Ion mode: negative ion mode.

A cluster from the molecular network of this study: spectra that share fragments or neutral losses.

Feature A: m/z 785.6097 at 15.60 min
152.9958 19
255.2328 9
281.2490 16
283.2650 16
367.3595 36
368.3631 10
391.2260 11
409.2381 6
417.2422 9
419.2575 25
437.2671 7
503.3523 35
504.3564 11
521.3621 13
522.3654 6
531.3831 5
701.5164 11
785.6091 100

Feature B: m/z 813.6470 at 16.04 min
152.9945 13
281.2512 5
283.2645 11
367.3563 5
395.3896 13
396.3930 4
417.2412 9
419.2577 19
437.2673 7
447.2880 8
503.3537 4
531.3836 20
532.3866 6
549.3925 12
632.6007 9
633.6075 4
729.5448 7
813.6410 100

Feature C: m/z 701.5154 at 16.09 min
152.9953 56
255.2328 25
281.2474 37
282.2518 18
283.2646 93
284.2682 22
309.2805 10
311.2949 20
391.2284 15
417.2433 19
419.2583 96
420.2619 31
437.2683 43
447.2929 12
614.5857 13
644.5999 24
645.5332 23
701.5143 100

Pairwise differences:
A vs C: delta m/z 84.0943, +C6H12
B vs A: delta m/z 28.0373, +C2H4

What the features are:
C: PA 18:0_18:1, C39H75O8P, [M-H]-; phosphatidic acid by its class-specific fragments.
A: phosphatidic acid; PA 18:1_24:0; C45H87O8P; [M-H]-.
B: PA 44:1, C47H91O8P, [M-H]-; phosphatidic acid by its class-specific fragments.
